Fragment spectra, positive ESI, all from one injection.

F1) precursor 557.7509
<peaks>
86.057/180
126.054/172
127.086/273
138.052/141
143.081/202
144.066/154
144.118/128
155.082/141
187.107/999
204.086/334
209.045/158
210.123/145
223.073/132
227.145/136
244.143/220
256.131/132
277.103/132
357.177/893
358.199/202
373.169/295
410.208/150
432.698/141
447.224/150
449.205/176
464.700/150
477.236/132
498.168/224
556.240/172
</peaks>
Unassigned. It comes off at 1.3 min.

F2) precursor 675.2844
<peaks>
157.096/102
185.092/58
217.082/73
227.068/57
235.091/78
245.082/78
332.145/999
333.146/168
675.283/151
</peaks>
Ion formula C27H43N6O14+; adduct and structure open. Class: Polypeptides. (p = 0.99). It comes off at 1.2 min.
Peaks:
157.096: C7H13N2O2+
185.092: C8H13N2O3+
332.145: C13H22N3O7+
675.283: C27H43N6O14+ (precursor)

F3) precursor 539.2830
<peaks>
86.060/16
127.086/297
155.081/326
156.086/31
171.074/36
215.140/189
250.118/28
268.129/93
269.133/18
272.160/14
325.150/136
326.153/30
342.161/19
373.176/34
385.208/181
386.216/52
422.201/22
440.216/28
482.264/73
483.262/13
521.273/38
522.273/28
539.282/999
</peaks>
Ion C24H39N6O8+, likely [M+H]+ of C24H38N6O8; structure open. Class: Polypeptides. (p = 0.96). It comes off at 1.3 min.
Peaks:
86.060: C4H8NO+
127.086: C6H11N2O+
155.081: C7H11N2O2+
171.074: C5H9N5O2+•
215.140: C10H19N2O3+
250.118: C12H16N3O3+
268.129: C12H18N3O4+
272.160: C12H22N3O4+
325.150: C14H21N4O5+
342.161: C10H24N5O8+
373.176: C20H25N2O5+
385.208: C17H29N4O6+
422.201: C19H28N5O6+
521.273: C24H37N6O7+ (loss of H2O)
Chance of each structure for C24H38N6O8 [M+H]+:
CC(C)C(NC(=O)C1CCCN1C(=O)CNC(=O)C1CC(O)CN1C(=O)C1CCCN1C(=O)CN)C(=O)O (in silico), p=0.21
none of these, p=0.79

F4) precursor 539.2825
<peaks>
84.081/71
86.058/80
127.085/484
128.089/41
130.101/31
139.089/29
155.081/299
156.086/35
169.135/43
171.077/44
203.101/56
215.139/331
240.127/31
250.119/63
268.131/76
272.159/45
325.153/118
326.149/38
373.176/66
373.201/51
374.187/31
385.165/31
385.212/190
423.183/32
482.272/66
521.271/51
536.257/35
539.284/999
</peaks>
Ion C24H39N6O8+, likely [M+H]+ of C24H38N6O8; structure open. Class: Polypeptides. (p = 0.93). It comes off at 1.3 min.
Peaks:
84.081: C5H10N+
155.081: C7H11N2O2+
203.101: C8H15N2O4+
215.139: C10H19N2O3+
272.159: C12H22N3O4+
325.153: C16H23NO6+•
373.176: C20H25N2O5+
374.187: C23H24N3O2+
385.212: C22H29N2O4+
423.183: C19H27N4O7+
482.272: C23H38N4O7+•
521.271: C24H37N6O7+ (loss of H2O)
539.284: C24H39N6O8+ (precursor)
Chance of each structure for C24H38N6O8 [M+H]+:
CC(C)C(NC(=O)C1CCCN1C(=O)CNC(=O)C1CC(O)CN1C(=O)C1CCCN1C(=O)CN)C(=O)O (in silico), p=0.20
none of these, p=0.80

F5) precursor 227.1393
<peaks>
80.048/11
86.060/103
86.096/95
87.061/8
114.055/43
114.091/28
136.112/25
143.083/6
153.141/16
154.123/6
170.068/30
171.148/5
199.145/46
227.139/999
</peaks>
Neutral formula C11H18N2O3 ([M+H]+); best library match cyclo(L-Leu-L-4-Hyp), SMILES CC(C)CC1NC(=O)C2CC(O)CN2C1=O. No standard was run, so an isomer is possible. Compound class: Carboxylic acids and derivatives. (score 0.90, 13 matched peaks). It comes off at 1.9 min.
Peaks:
80.048: C5H6N+
86.060: C4H8NO+
86.096: C5H12N+
114.055: C5H8NO2+
114.091: C6H12NO+
136.112: C9H14N+ (loss of C2H5NO3)
154.123: C9H16NO+ (loss of C2H3NO2)
170.068: C7H10N2O3+•
171.148: C9H19N2O+ (loss of C2O2)
199.145: C10H19N2O2+ (loss of CO)
227.139: C11H19N2O3+ (precursor)

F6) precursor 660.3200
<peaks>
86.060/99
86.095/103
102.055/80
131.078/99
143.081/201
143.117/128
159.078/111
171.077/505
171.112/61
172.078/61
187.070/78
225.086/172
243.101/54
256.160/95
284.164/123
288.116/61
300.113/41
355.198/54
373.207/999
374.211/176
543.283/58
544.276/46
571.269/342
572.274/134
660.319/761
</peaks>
Ion C27H46N7O12+, likely [M+H]+ of C27H45N7O12; structure open. (p = 0.94). It comes off at 1.3 min.
Peaks:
86.060: C4H8NO+
86.095: C5H12N+
102.055: C4H8NO2+
143.081: C6H11N2O2+
143.117: C7H15N2O+
159.078: C9H9N3+•
171.077: C7H11N2O3+
171.112: C8H15N2O2+
187.070: C7H11N2O4+
243.101: C15H15O3+
256.160: C7H22N5O5+
284.164: C18H22NO2+
543.283: C21H43N4O12+
571.269: C24H39N6O10+ (loss of C3H7NO2)
660.319: C27H46N7O12+ (precursor)

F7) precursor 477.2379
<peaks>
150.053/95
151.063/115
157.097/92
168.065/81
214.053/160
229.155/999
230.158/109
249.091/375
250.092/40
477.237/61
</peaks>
Ion formula C20H37N4O7S+; adduct and structure open. Class: Polypeptides. (p = 0.95). It comes off at 1.7 min.
Peaks:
151.063: C8H9NO2+•
157.097: C7H13N2O2+
168.065: C8H10NO3+
214.053: C9H12NO3S+
229.155: C11H21N2O3+
477.237: C20H37N4O7S+ (precursor)

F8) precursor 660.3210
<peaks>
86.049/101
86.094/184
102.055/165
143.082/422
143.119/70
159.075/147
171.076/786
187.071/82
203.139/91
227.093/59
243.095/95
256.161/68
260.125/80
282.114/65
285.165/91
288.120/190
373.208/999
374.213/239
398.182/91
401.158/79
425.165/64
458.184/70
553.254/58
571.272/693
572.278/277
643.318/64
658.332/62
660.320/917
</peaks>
Ion C27H46N7O12+, likely [M+H]+ of C27H45N7O12; structure open. (p = 0.91). It comes off at 1.3 min.
Peaks:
102.055: C4H8NO2+
143.082: C6H11N2O2+
159.075: C6H11N2O3+
171.076: C7H11N2O3+
203.139: C9H19N2O3+
256.161: C7H22N5O5+
398.182: C19H28NO8+
401.158: C11H25N6O10+
571.272: C24H39N6O10+ (loss of C3H7NO2)
660.320: C27H46N7O12+ (precursor)

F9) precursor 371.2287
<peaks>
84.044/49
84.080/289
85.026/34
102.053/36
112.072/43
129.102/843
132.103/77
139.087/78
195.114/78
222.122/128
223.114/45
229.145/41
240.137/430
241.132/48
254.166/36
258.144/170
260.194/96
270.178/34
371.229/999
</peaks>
Ion formula C17H31N4O5+; adduct and structure open. (p = 1.00). It comes off at 1.6 min.
Peaks:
84.044: C4H6NO+
84.080: C5H10N+
129.102: C6H13N2O+
139.087: C7H11N2O+
222.122: C11H16N3O2+
240.137: C16H18NO+
241.132: C15H17N2O+
254.166: C16H20N3+
258.144: C11H20N3O4+
270.178: C13H24N3O3+
371.229: C17H31N4O5+ (precursor)
Chance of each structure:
Glu-Lys-Leu, CC(C)CC(NC(=O)C(CCCCN)NC(=O)C(N)CCC(=O)O)C(=O)O as [M+H-H2O]+, p=0.06
CC(C)CC(NC(=O)C(CCCCN)NC(=O)C1CCC(=O)N1)C(=O)O as [M+H]+ (in silico), p=0.04
Glu-Lys-Ile, CCC(C)C(NC(=O)C(CCCCN)NC(=O)C(N)CCC(=O)O)C(=O)O as [M+H-H2O]+, p=0.04
none of these, p=0.86

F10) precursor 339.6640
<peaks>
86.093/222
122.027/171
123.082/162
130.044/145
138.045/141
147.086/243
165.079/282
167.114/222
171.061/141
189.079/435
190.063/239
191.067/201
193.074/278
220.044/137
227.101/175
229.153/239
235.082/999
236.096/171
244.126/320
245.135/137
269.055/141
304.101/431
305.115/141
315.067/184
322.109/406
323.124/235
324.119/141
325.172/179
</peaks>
No annotation. It comes off at 1.6 min.

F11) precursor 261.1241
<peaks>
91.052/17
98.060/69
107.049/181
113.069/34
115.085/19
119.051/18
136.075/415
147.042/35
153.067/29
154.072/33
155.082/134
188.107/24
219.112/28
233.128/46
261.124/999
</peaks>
Tentative: cyclo(tyrosyl-prolyl) (C14H16N2O3, [M+H]+), O=C1C(Cc2ccc(O)cc2)N=C(O)C2CCCN12, or a close isomer. Belongs to Organic acids and derivatives > Carboxylic acids and derivatives. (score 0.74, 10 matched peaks). It comes off at 1.6 min.
Peaks:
98.060: C5H8NO+
107.049: C7H7O+
136.075: C8H10NO+
155.082: C7H11N2O2+
188.107: C12H14NO+ (loss of C2H3NO2)
233.128: C13H17N2O2+ (loss of CO)
261.124: C14H17N2O3+ (precursor)

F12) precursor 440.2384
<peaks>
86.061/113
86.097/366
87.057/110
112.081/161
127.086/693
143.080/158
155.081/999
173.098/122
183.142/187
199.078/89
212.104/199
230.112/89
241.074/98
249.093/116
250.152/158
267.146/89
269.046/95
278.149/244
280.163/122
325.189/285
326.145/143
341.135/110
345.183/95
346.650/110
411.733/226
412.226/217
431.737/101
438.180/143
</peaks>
Unassigned. It comes off at 1.5 min.

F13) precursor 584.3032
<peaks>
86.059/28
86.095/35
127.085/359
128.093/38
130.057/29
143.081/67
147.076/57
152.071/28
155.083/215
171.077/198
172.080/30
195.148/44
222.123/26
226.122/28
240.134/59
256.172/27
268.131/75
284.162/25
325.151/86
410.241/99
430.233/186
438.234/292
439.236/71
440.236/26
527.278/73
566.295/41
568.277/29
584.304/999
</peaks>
Ion C25H42N7O9+, likely [M+H]+ of C25H41N7O9; structure open. Class: Polypeptides. (p = 0.95). It comes off at 1.5 min.
Peaks:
86.095: C5H12N+
127.085: C6H11N2O+
143.081: C6H11N2O2+
147.076: C5H11N2O3+
152.071: C8H10NO2+
171.077: C7H11N2O3+
222.123: C11H16N3O2+
226.122: C15H16NO+
240.134: C11H18N3O3+
430.233: C23H32N3O5+
438.234: C20H32N5O6+
527.278: C23H39N6O8+ (loss of C2H3NO)
566.295: C25H40N7O8+ (loss of H2O)
584.304: C25H42N7O9+ (precursor)

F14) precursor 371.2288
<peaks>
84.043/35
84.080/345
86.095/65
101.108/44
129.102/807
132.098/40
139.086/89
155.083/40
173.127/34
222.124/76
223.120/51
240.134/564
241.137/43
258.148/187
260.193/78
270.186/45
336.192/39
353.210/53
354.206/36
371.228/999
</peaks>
Ion formula C17H31N4O5+; adduct and structure open. (p = 1.00). It comes off at 1.7 min.
Peaks:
84.080: C5H10N+
101.108: C5H13N2+
129.102: C6H13N2O+
139.086: C7H11N2O+
173.127: C8H17N2O2+
222.124: C11H16N3O2+
240.134: C11H18N3O3+
258.148: C16H20NO2+
336.192: C17H26N3O4+ (loss of H2O + NH3)
371.228: C17H31N4O5+ (precursor)
Chance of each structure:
Glu-Lys-Leu, CC(C)CC(NC(=O)C(CCCCN)NC(=O)C(N)CCC(=O)O)C(=O)O as [M+H-H2O]+, p=0.06
CC(C)CC(NC(=O)C(CCCCN)NC(=O)C1CCC(=O)N1)C(=O)O as [M+H]+ (in silico), p=0.04
Glu-Lys-Ile, CCC(C)C(NC(=O)C(CCCCN)NC(=O)C(N)CCC(=O)O)C(=O)O as [M+H-H2O]+, p=0.04
none of these, p=0.86

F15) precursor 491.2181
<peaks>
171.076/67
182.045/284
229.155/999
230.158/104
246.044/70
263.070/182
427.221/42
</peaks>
Ion C20H35N4O8S+, likely [M+H]+ of C20H34N4O8S; structure open. Class: Polypeptides. (p = 0.97). It comes off at 1.4 min.
Peaks:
171.076: C7H11N2O3+
182.045: C8H8NO4+
229.155: C11H21N2O3+
246.044: C9H12NO5S+

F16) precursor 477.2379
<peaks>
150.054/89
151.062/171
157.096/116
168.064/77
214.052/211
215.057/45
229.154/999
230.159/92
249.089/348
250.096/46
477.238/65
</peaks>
Ion formula C20H37N4O7S+; adduct and structure open. Class: Polypeptides. (p = 0.95). It comes off at 1.7 min.
Peaks:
150.054: C8H8NO2+
157.096: C7H13N2O2+
214.052: C9H12NO3S+
229.154: C11H21N2O3+
250.096: C15H12N3O+
477.238: C20H37N4O7S+ (precursor)

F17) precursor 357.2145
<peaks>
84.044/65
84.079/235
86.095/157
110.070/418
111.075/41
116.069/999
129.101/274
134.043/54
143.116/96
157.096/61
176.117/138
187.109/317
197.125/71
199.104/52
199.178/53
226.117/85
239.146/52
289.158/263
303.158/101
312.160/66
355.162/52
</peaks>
Ion C16H29N4O5+, likely [M+H]+ of C16H28N4O5; structure open. (p = 0.92). It comes off at 1.6 min.
Peaks:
84.044: C4H6NO+
129.101: C6H13N2O+
157.096: C7H13N2O2+
176.117: C10H14N3+
187.109: C11H13N3+•
199.104: C4H15N4O5+
199.178: C11H23N2O+
226.117: C10H16N3O3+
303.158: C16H21N3O3+•

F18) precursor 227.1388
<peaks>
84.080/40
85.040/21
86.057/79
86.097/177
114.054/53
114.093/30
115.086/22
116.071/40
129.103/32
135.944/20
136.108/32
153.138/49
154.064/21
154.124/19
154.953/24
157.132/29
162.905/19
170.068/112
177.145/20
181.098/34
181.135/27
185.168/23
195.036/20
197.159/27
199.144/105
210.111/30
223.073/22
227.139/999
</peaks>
Ion formula C11H19N2O3+; adduct and structure open. Class: Carboxylic acids and derivatives. (p = 0.99). It comes off at 1.7 min.
Peaks:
84.080: C5H10N+
85.040: C3H5N2O+
86.097: C5H12N+
114.054: C5H8NO2+
115.086: C5H11N2O+
116.071: C5H10NO2+
153.138: C9H17N2+ (loss of C2H2O3)
157.132: C8H17N2O+ (loss of C3H2O2)
170.068: C7H10N2O3+•
199.144: C10H19N2O2+ (loss of CO)
210.111: C11H16NO3+ (loss of NH3)
227.139: C11H19N2O3+ (precursor)
Chance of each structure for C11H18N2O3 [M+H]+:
cyclo(L-Leu-L-4-Hyp), CC(C)CC1NC(=O)C2CC(O)CN2C1=O, p=0.21
2-[(2-amino-4-methylpentanoyl)amino]pent-4-ynoic acid, C#CCC(NC(=O)C(N)CC(C)C)C(=O)O, p=0.03
cyclo(2-Hydroxy-Pro-Leu), CC(C)CC1NC(=O)C2(O)CCCN2C1=O, p=0.03
none of these, p=0.73

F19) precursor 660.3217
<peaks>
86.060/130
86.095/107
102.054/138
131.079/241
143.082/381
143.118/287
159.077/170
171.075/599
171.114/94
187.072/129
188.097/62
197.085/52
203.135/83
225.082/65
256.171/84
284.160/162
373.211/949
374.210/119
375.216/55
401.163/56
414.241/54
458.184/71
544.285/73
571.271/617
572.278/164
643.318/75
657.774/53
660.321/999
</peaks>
Ion C27H46N7O12+, likely [M+H]+ of C27H45N7O12; structure open. (p = 0.93). It comes off at 1.3 min.
Peaks:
86.060: C4H8NO+
102.054: C4H8NO2+
143.082: C6H11N2O2+
143.118: C7H15N2O+
159.077: C6H11N2O3+
171.075: C7H11N2O3+
225.082: C5H13N4O6+
373.211: C21H29N2O4+
414.241: C16H36N3O9+
571.271: C24H39N6O10+ (loss of C3H7NO2)
660.321: C27H46N7O12+ (precursor)

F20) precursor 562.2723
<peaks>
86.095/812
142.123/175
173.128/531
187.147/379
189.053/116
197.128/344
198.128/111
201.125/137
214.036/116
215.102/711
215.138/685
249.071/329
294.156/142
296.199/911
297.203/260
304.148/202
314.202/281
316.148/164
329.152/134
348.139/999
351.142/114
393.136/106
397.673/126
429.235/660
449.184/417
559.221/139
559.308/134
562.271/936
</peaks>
Ion C23H40N5O11+, likely [M+H]+ of C23H39N5O11; structure open. Class: Carboxylic acids and derivatives. (p = 0.95). It comes off at 1.9 min.
Peaks:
86.095: C5H12N+
142.123: C8H16NO+
173.128: C8H17N2O2+
187.147: C14H19+
189.053: C11H9O3+
197.128: C10H17N2O2+
198.128: C14H16N+
215.102: C9H15N2O4+
215.138: C10H19N2O3+
249.071: C8H13N2O7+
294.156: C13H20N5O3+
296.199: C20H26NO+
304.148: C12H22N3O6+
314.202: C10H28N5O6+
316.148: C13H22N3O6+
348.139: C13H22N3O8+
351.142: C18H23O7+
393.136: C16H25O11+
429.235: C19H33N4O7+
449.184: C17H29N4O10+
562.271: C23H40N5O11+ (precursor)

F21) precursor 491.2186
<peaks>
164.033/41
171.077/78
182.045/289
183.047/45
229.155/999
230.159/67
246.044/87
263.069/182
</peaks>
Ion C20H35N4O8S+, likely [M+H]+ of C20H34N4O8S; structure open. Class: Polypeptides. (p = 0.96). It comes off at 1.4 min.
Peaks:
171.077: C7H11N2O3+
182.045: C8H8NO4+
229.155: C11H21N2O3+
246.044: C9H12NO5S+

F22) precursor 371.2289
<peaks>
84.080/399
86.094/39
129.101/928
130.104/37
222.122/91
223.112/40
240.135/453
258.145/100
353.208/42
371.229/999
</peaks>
Ion formula C17H31N4O5+; adduct and structure open. (p = 1.00). It comes off at 1.6 min.
Peaks:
84.080: C5H10N+
129.101: C6H13N2O+
222.122: C11H16N3O2+
258.145: C11H20N3O4+
371.229: C17H31N4O5+ (precursor)
Chance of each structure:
Glu-Lys-Leu, CC(C)CC(NC(=O)C(CCCCN)NC(=O)C(N)CCC(=O)O)C(=O)O as [M+H-H2O]+, p=0.06
CC(C)CC(NC(=O)C(CCCCN)NC(=O)C1CCC(=O)N1)C(=O)O as [M+H]+ (in silico), p=0.04
Glu-Lys-Ile, CCC(C)C(NC(=O)C(CCCCN)NC(=O)C(N)CCC(=O)O)C(=O)O as [M+H-H2O]+, p=0.04
none of these, p=0.86

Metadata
Species named by the depositors: Homo sapiens
Instrument: maXis
Sample metadata: setting: aerobic; strain: Streptococcus sp. AC15; method: C18 reverse phase, positive ESI, maXis Impact HD; material: culture supernatant; extract: SPE, 100% methanol elution; medium: brain heart infusion broth
Project: HMP cultures full set
